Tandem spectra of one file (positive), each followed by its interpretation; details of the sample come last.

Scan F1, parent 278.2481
233.191:100 [C16H25O+]
278.249:52 [C18H32NO+ (precursor)]
163.112:5 [C11H15O+]
-> Ion formula C18H32NO+; adduct and structure open. Likely class: Benzene and substituted derivatives. (p = 1.00). Retention time: 505 s.

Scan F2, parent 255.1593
195.138:100 [C12H19O2+]
109.101:16 [C8H13+]
139.076:12 [C8H11O2+]
149.133:11 [C11H17+]
151.148:11 [C11H19+]
255.159:9 [C14H23O4+ (precursor)]
167.143:8 [C11H19O+]
137.096:6 [C9H13O+]
125.096:5 [C8H13O+]
95.086:4 [C7H11+]
191.143:4 [C13H19O+]
-> Ion formula C14H23O4+; adduct and structure open. (p = 0.99). Retention time: 506 s.

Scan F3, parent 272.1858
195.138:100 [C12H19O2+]
255.159:54 [C14H23O4+]
109.101:7 [C8H13+]
151.148:6 [C11H19+]
139.076:6 [C8H11O2+]
149.133:5 [C11H17+]
-> Ion formula C14H26NO4+; adduct and structure open. (p = 1.00). Retention time: 507 s.

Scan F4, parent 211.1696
137.096:100 [C9H13O+]
109.101:19 [C8H13+]
97.065:13 [C6H9O+]
123.081:13 [C8H11O+]
155.107:11 [C9H15O2+]
211.170:10 [C13H23O2+ (precursor)]
95.086:9 [C7H11+]
95.049:5 [C6H7O+]
99.044:4 [C5H7O2+]
109.065:4 [C7H9O+]
119.086:4
-> Ion formula C13H23O2+; adduct and structure open. (p = 1.00). Retention time: 512 s.

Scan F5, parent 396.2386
347.186:100 [C20H27O5+]
221.154:20 [C14H21O2+]
159.117:12 [C12H15+]
229.123:11
121.101:10 [C9H13+]
247.133:9 [C15H19O3+]
396.237:9 [C21H34NO6+ (precursor)]
245.154:8 [C16H21O2+]
361.200:8 [C21H29O5+]
205.123:8 [C13H17O2+]
287.164:8 [C18H23O3+]
259.170:7 [C17H23O2+]
201.128:6 [C14H17O+]
329.174:5 [C20H25O4+]
343.191:5 [C21H27O4+]
161.133:5 [C12H17+]
305.174:5 [C18H25O4+]
269.153:5 [C18H21O2+]
301.179:4 [C19H25O3+]
133.101:4 [C10H13+]
145.101:4 [C11H13+]
241.158:4
315.194:4
379.212:4 [C21H31O6+]
379.173:4
-> Ion C21H34NO6+, likely [M+NH4]+ of C21H30O6; structure open. (p = 0.98). Retention time: 517 s.

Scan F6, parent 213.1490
127.076:100 [C7H11O2+]
195.138:54 [C12H19O2+]
213.148:15 [C12H21O3+ (precursor)]
139.076:13 [C8H11O2+]
83.086:8 [C6H11+]
81.070:7 [C6H9+]
135.117:6 [C10H15+]
121.101:5 [C9H13+]
109.065:5 [C7H9O+]
111.081:5 [C7H11O+]
107.086:5 [C8H11+]
93.070:4 [C7H9+]
-> Ion formula C12H21O3+; adduct and structure open. (p = 1.00). Retention time: 524 s.

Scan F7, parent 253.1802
85.065:100 [C5H9O+]
217.159:85 [C15H21O+]
107.086:74 [C8H11+]
235.169:69 [C15H23O2+]
133.101:58 [C10H13+]
159.117:57 [C12H15+]
121.101:56 [C9H13+]
175.148:54 [C13H19+]
119.086:50 [C9H11+]
113.060:50 [C6H9O2+]
93.070:49 [C7H9+]
95.086:47 [C7H11+]
221.154:46 [C14H21O2+]
177.128:40 [C12H17O+]
105.070:40 [C8H9+]
109.101:34 [C8H13+]
199.148:34 [C15H19+]
81.070:33 [C6H9+]
137.096:31 [C9H13O+]
147.117:30 [C11H15+]
203.143:29 [C14H19O+]
109.065:27 [C7H9O+]
161.133:27 [C12H17+]
125.096:25 [C8H13O+]
143.086:23
135.117:23 [C10H15+]
179.107:23 [C11H15O2+]
123.081:22 [C8H11O+]
111.081:22 [C7H11O+]
235.133:21
175.112:21 [C12H15O+]
173.133:20 [C13H17+]
189.164:20 [C14H21+]
193.159:20 [C13H21O+]
157.101:20 [C12H13+]
161.096:19
-> Ion C15H25O3+, likely [M+H]+ of C15H24O3; structure open. (p = 0.96). Retention time: 528 s.

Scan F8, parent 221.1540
95.049:100 [C6H7O+]
221.154:23 [C14H21O2+ (precursor)]
93.070:18 [C7H9+]
203.143:16 [C14H19O+]
185.133:14 [C14H17+]
119.086:13 [C9H11+]
161.133:12 [C12H17+]
163.112:11 [C11H15O+]
121.101:10 [C9H13+]
161.096:9 [C11H13O+]
105.070:8 [C8H9+]
145.101:7 [C11H13+]
133.101:7 [C10H13+]
107.086:7 [C8H11+]
159.117:7 [C12H15+]
95.086:7 [C7H11+]
147.081:6 [C10H11O+]
143.086:6 [C11H11+]
179.143:6 [C12H19O+]
85.065:5 [C5H9O+]
175.148:5 [C13H19+]
109.065:5 [C7H9O+]
81.070:4 [C6H9+]
177.128:4 [C12H17O+]
109.101:4 [C8H13+]
123.080:4 [C8H11O+]
135.117:4 [C10H15+]
81.034:4 [C5H5O+]
121.065:4 [C8H9O+]
-> Ion formula C14H21O2+; adduct and structure open. (p = 1.00) Co-elutes with F7, which gives this ion as a fragment: possibly formed in the source. Retention time: 531 s.

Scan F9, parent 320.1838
320.184:100 [C16H27NNaO4+ (precursor)]
91.054:4 [C7H7+]
166.048:3 [C6H9NNaO3+]
136.112:3 [C9H14N+]
303.159:2
285.149:2
194.043:2 [C7H9NNaO4+]
183.175:1 [C12H23O+]
302.283:1
302.185:1
87.044:1 [C4H7O2+]
109.102:1 [C8H13+]
97.101:1 [C7H13+]
288.270:1
133.102:1 [C10H13+]
83.086:1 [C6H11+]
243.138:1 [C16H19O2+]
107.086:1 [C8H11+]
303.192:1
285.183:1
-> Ion C16H27NNaO4+, likely [M+Na]+ of C16H27NO4; structure open. (p = 0.95). Retention time: 532 s.

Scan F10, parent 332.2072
156.066:100 [C7H10NO3+]
230.139:15 [C11H20NO4+]
114.055:12 [C5H8NO2+]
184.061:6
129.018:6 [C5H5O4+]
166.050:4 [C8H8NO3+]
-> Ion C16H30NO6+, likely [M+H]+ of C16H29NO6; structure open. (p = 0.98). Retention time: 540 s.

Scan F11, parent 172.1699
172.170:100 [C10H22NO+ (precursor)]
88.076:21 [C4H10NO+]
102.091:10 [C5H12NO+]
116.107:2 [C6H14NO+]
89.071:2
109.101:2 [C8H13+]
95.086:1 [C7H11+]
90.074:1
128.115:1
-> Ion C10H22NO+, likely [M+H]+ of C10H21NO; structure open. (p = 0.98). Retention time: 543 s.
Structure candidates for C10H21NO [M+H]+, most likely first: Decanamide, CCCCCCCCCC(N)=O: 0.20; not listed: 0.80

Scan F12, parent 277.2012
171.138:100 [C10H19O2+]
231.138:13
159.081:13
107.049:12 [C7H7O+]
259.133:12
105.070:12 [C8H9+]
235.170:12
131.086:12 [C10H11+]
203.107:12
107.086:9 [C8H11+]
217.123:9
149.096:8 [C10H13O+]
259.169:7
93.070:7 [C7H9+]
119.086:6 [C9H11+]
121.101:6 [C9H13+]
241.123:5
145.102:5 [C11H13+]
189.092:5
109.101:5 [C8H13+]
213.128:5
81.070:5 [C6H9+]
157.101:4
135.080:4 [C9H11O+]
109.065:4 [C7H9O+]
199.113:4
-> Ion C14H29O5+, likely [M+H]+ of C14H28O5; structure open. (p = 0.97). Retention time: 544 s.
Structure candidates for C14H28O5 [M+H]+, most likely first: 2-[2-(2-hydroxyethoxy)ethoxy]ethyl octanoate, CCCCCCCC(=O)OCCOCCOCCO: 0.18; not listed: 0.82

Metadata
Study organism: Coral reef
Sample metadata: setting: coral reef, Mo'orea (mesocosm incubation); material: seawater exudate (dissolved organic matter)
Data set: IIN - Coral Reef Metabolites Moorea
Tags: GNPS, iin, coral reef, Moorea
MassIVE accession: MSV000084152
